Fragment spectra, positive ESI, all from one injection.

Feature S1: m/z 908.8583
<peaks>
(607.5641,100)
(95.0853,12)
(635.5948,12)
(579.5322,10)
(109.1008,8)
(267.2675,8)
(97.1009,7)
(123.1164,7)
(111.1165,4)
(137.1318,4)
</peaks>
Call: [M+NH4]+ of TG 54:0, C57H110O6 (rule-based lipid annotation). Only the total of carbons and double bonds is known. Eluted at 4404 s.
Assigned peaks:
635.5948 C41H79O4+
607.5641 C39H75O4+
579.5322 C37H71O4+
267.2675 C18H35O+
123.1164 C9H15+
111.1165 C8H15+
109.1008 C8H13+
97.1009 C7H13+
95.0853 C7H11+

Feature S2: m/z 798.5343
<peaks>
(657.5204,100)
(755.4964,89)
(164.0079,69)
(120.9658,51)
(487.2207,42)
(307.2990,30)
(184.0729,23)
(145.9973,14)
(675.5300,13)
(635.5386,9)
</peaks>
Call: Composition C45H78NNaO7P+; not identified further. (p = 0.92). Eluted at 3430 s.
Assigned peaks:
755.4964 C43H73NaO7P+ (C2H5N lost)
487.2207 C25H37NaO6P+
307.2990 C21H39O+
164.0079 C2H8NNaO4P+
145.9973 C2H6NNaO3P+

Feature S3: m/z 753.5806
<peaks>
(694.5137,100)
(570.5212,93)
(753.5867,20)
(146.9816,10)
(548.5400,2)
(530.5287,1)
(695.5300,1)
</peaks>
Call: Lipid SM 36:1;O2 (C41H83N2O6P, [M+Na]+); chains and positions are not fixed. (p = 0.98). Eluted at 3248 s.
Assigned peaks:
753.5867 C41H83N2NaO6P+ (precursor)
694.5137 C38H74NNaO6P+ (C3H9N lost)
146.9816 C2H5NaO4P+

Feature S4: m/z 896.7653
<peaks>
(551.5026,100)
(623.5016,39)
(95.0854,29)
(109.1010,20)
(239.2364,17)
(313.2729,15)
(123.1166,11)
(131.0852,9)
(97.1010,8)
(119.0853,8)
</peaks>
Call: Level 3: TG 54:6 | C57H98O6 | [M+NH4]+. Sum composition; the individual chains are not resolved. Eluted at 4213 s.
Assigned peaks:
623.5016 C41H67O4+
551.5026 C35H67O4+
313.2729 C19H37O3+
239.2364 C16H31O+
131.0852 C10H11+
123.1166 C9H15+
119.0853 C9H11+
109.1010 C8H13+
97.1010 C7H13+
95.0854 C7H11+

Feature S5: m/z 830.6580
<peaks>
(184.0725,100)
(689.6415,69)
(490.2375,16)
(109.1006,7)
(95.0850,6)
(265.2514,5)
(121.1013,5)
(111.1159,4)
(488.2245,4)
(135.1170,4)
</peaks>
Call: Composition C47H93NO8P+; not identified further. Class: Glycerophospholipids. (p = 0.97). Eluted at 3924 s.
Assigned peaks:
689.6415 C45H85O4+
265.2514 C18H33O+
184.0725 C5H15NO4P+
121.1013 C9H13+
111.1159 C8H15+
109.1006 C8H13+
95.0850 C7H11+

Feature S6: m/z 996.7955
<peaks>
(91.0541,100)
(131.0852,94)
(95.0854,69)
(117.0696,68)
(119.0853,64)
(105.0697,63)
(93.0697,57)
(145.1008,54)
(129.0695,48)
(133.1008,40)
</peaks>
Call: Best ion formula, uncertain: C65H106NO6+. Eluted at 4203 s.
Assigned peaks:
145.1008 C11H13+
133.1008 C10H13+
131.0852 C10H11+
129.0695 C10H9+
119.0853 C9H11+
117.0696 C9H9+
105.0697 C8H9+
95.0854 C7H11+
93.0697 C7H9+
91.0541 C7H7+

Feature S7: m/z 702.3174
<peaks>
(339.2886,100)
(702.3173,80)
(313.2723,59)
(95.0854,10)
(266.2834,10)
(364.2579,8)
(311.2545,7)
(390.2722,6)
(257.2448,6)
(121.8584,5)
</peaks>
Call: Ion C37H42F2N7O5+; neutral C37H41F2N7O5, RDBE 20; structure open. Eluted at 3540 s.
Assigned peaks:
702.3173 C37H42F2N7O5+ (precursor)
257.2448 C12H29N6+
95.0854 C7H11+

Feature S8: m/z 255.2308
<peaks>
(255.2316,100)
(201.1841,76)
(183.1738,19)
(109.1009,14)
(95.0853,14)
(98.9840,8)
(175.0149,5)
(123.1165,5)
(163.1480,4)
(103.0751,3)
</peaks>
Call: Composition C16H31O2+; not identified further. (p = 0.99). Eluted at 1224 s.
Assigned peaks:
255.2316 C16H31O2+ (precursor)
201.1841 C12H25O2+ (C4H6 lost)
183.1738 C12H23O+ (C4H8O lost)
123.1165 C9H15+
109.1009 C8H13+
103.0751 C5H11O2+
95.0853 C7H11+

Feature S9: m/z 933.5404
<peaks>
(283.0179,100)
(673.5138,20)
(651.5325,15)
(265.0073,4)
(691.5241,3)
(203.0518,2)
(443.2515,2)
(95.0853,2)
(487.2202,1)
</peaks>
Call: Lipid PI 40:6 (C49H83O13P, [M+Na]+); chains and positions are not fixed. (p = 0.98). Eluted at 2947 s.
Assigned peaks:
283.0179 C6H13NaO9P+
265.0073 C6H11NaO8P+

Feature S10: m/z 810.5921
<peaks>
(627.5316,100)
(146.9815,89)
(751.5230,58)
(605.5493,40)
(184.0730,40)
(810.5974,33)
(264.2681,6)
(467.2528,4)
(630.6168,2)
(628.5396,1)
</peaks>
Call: Tentative: PC 36:1 (C44H86NO8P, [M+Na]+). Only the total of carbons and double bonds is known. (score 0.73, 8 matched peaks). Eluted at 3440 s.
Assigned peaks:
810.5974 C44H86NNaO8P+ (precursor)
751.5230 C41H77NaO8P+ (C3H9N lost)
605.5493 C39H73O4+
146.9815 C2H5NaO4P+

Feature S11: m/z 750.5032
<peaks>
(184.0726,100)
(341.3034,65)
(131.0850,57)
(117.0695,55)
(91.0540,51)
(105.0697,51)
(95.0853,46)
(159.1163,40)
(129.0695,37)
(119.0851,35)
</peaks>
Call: Composition C42H73NO8P+; not identified further. (p = 1.00). Eluted at 2273 s.
Assigned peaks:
341.3034 C21H41O3+
184.0726 C5H15NO4P+
159.1163 C12H15+
131.0850 C10H11+
129.0695 C10H9+
119.0851 C9H11+
117.0695 C9H9+
105.0697 C8H9+
95.0853 C7H11+
91.0540 C7H7+

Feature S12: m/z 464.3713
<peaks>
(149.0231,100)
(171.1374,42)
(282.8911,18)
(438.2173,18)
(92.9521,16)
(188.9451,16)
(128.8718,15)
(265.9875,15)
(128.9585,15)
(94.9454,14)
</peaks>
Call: Composition C28H50NO4+; not identified further. Class: Benzene and substituted derivatives. (p = 0.98). Eluted at 2226 s.
Assigned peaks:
171.1374 C10H19O2+
149.0231 C8H5O3+
Structure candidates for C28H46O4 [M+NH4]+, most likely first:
18% Didecyl phthalate, CCCCCCCCCCOC(=O)c1ccccc1C(=O)OCCCCCCCCCC
82% something else

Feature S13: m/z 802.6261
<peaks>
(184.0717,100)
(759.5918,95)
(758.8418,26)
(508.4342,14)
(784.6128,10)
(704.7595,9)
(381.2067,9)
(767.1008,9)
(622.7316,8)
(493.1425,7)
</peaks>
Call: Lipid: PC 37:1 (C45H88NO8P, [M+H]+). Sum composition; the individual chains are not resolved. Eluted at 3517 s.
Assigned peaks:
508.4342 C31H58NO4+
184.0717 C9H12O4+•

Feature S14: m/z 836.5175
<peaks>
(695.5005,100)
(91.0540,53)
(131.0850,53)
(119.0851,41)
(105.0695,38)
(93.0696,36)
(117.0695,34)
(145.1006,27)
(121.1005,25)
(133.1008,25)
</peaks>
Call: Composition C49H75NO8P+; not identified further. Class: Glycerophospholipids. (p = 1.00). Eluted at 2863 s.
Assigned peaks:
695.5005 C47H67O4+
145.1006 C11H13+
133.1008 C10H13+
131.0850 C10H11+
121.1005 C9H13+
119.0851 C9H11+
117.0695 C9H9+
105.0695 C8H9+
93.0696 C7H9+
91.0540 C7H7+

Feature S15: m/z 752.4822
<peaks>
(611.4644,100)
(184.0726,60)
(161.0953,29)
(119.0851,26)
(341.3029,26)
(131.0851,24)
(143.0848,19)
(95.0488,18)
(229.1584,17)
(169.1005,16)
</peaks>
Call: Composition C41H71NO9P+; not identified further. (p = 0.95). Eluted at 2080 s.
Assigned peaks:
611.4644 C39H63O5+
341.3029 C21H41O3+
229.1584 C16H21O+
184.0726 C5H15NO4P+
169.1005 C13H13+
161.0953 C11H13O+
143.0848 C11H11+
131.0851 C10H11+
119.0851 C9H11+
95.0488 C6H7O+

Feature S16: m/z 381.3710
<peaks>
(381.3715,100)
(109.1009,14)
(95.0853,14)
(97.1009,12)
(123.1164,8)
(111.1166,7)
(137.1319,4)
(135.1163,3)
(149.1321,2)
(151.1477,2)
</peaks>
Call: Ion C25H49O2+, likely [M+H]+ of C25H48O2; structure open. (p = 0.84). Eluted at 2271 s.
Assigned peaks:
381.3715 C25H49O2+ (precursor)
151.1477 C11H19+
149.1321 C11H17+
137.1319 C10H17+
135.1163 C10H15+
123.1164 C9H15+
111.1166 C8H15+
109.1009 C8H13+
97.1009 C7H13+
95.0853 C7H11+

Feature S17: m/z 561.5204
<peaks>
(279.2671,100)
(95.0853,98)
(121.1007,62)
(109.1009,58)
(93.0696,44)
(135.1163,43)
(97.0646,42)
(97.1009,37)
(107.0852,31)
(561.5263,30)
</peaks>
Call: Best ion formula, uncertain: C37H69O3+. (p = 0.87). Eluted at 3439 s.
Assigned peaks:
561.5263 C37H69O3+ (precursor)
279.2671 C19H35O+
135.1163 C10H15+
121.1007 C9H13+
109.1009 C8H13+
107.0852 C8H11+
97.1009 C7H13+
97.0646 C6H9O+
95.0853 C7H11+
93.0696 C7H9+

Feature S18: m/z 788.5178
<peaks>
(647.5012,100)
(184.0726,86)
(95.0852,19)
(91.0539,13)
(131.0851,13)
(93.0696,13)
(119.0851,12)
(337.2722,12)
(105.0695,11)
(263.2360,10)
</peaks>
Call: Composition C45H75NO8P+; not identified further. (p = 1.00). Eluted at 2951 s.
Assigned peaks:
647.5012 C43H67O4+
337.2722 C21H37O3+
263.2360 C18H31O+
184.0726 C5H15NO4P+
131.0851 C10H11+
119.0851 C9H11+
105.0695 C8H9+
95.0852 C7H11+
93.0696 C7H9+
91.0539 C7H7+

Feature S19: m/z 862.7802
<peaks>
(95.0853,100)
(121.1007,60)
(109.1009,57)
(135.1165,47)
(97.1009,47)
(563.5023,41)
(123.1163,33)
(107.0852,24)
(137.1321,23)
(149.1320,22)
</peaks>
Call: [M+NH4]+ of TG 51:2, C54H100O6 (rule-based lipid annotation). Sum composition; the individual chains are not resolved. Eluted at 4272 s.
Assigned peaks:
563.5023 C36H67O4+
149.1320 C11H17+
137.1321 C10H17+
135.1165 C10H15+
123.1163 C9H15+
121.1007 C9H13+
109.1009 C8H13+
107.0852 C8H11+
97.1009 C7H13+
95.0853 C7H11+

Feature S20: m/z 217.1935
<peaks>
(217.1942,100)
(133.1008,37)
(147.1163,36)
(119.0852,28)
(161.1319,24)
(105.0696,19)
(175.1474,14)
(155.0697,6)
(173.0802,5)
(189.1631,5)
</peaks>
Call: Composition C16H25+; not identified further. (p = 1.00). Eluted at 1264 s.
Assigned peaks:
217.1942 C16H25+ (precursor)
189.1631 C14H21+ (C2H4 lost)
175.1474 C13H19+ (C3H6 lost)
161.1319 C12H17+ (C4H8 lost)
147.1163 C11H15+ (C5H10 lost)
133.1008 C10H13+ (C6H12 lost)
119.0852 C9H11+ (C7H14 lost)
105.0696 C8H9+

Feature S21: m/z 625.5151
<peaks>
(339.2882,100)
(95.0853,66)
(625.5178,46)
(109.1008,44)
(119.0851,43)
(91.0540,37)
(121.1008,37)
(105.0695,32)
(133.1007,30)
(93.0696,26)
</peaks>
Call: Composition C41H69O4+; not identified further. Class: Glycerolipids. (p = 0.95). Eluted at 2697 s.
Assigned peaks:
625.5178 C41H69O4+ (precursor)
339.2882 C21H39O3+
133.1007 C10H13+
121.1008 C9H13+
119.0851 C9H11+
109.1008 C8H13+
105.0695 C8H9+
95.0853 C7H11+
93.0696 C7H9+
91.0540 C7H7+

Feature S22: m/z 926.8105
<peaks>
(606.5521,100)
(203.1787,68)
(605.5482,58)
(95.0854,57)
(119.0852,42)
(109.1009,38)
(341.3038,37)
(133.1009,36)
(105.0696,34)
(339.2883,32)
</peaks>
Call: triacylglycerol; TG 56:5; C59H104O6; [M+NH4]+. Eluted at 4284 s.
Assigned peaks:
605.5482 C39H73O4+
341.3038 C21H41O3+
339.2883 C21H39O3+
203.1787 C15H23+
133.1009 C10H13+
119.0852 C9H11+
109.1009 C8H13+
105.0696 C8H9+
95.0854 C7H11+

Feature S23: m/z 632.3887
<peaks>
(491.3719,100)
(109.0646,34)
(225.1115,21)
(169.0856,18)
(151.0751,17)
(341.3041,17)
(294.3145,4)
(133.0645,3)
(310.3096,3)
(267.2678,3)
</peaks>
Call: Composition C32H59NO9P+; not identified further. (p = 0.92). Eluted at 1489 s.
Assigned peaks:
491.3719 C30H51O5+
341.3041 C21H41O3+
225.1115 C12H17O4+
169.0856 C9H13O3+
151.0751 C9H11O2+
109.0646 C7H9O+

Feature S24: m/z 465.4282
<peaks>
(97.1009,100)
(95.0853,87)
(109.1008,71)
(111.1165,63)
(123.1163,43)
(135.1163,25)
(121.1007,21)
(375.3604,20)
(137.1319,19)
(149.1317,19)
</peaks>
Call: Best ion formula, uncertain: C30H57O3+. (p = 0.58). Eluted at 2599 s.
Assigned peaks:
375.3604 C26H47O+ (C4H10O2 lost)
149.1317 C11H17+
137.1319 C10H17+
135.1163 C10H15+
123.1163 C9H15+
121.1007 C9H13+
111.1165 C8H15+
109.1008 C8H13+
97.1009 C7H13+
95.0853 C7H11+

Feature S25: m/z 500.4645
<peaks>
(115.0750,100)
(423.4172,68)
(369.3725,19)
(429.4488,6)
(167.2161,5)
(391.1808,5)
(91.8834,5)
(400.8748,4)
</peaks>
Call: Composition C30H62NO4+; not identified further. (p = 0.96). Eluted at 3626 s.
Assigned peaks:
423.4172 C28H55O2+ (C2H7NO2 lost)
369.3725 C24H49O2+
115.0750 C6H11O2+

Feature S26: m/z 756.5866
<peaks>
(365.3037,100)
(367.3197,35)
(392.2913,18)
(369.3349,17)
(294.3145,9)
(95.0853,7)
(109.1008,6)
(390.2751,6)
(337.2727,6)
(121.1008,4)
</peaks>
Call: Ion C43H83NO7P+, likely [M+H]+ of C43H82NO7P; structure open. (p = 1.00). Eluted at 3651 s.
Assigned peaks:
392.2913 C20H43NO4P+
390.2751 C20H41NO4P+
369.3349 C23H45O3+
367.3197 C23H43O3+
365.3037 C23H41O3+
337.2727 C21H37O3+
294.3145 C20H40N+
109.1008 C8H13+
95.0853 C7H11+

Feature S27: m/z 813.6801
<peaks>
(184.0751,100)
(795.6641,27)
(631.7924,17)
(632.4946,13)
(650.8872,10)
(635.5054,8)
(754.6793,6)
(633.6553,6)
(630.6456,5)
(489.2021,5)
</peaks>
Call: Lipid SM 42:2;O2 (C47H93N2O6P, [M+H]+); chains and positions are not fixed. (p = 1.00). Eluted at 3617 s.
Assigned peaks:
754.6793 C46H93NO4P+ (CHNO2 lost)
633.6553 C43H85O2+
184.0751 C12H10NO+

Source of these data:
Sample origin: Mus musculus
Mass spectrometer: LTQ Orbitrap Velos
Extract: MPLEx chloroform/methanol, lipid phase
Time: 1 days
Material: brain cortex
Method: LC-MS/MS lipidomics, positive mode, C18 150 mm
Strain: C57BL/6J
Treatment: West Nile virus E218A mutant
Dataset: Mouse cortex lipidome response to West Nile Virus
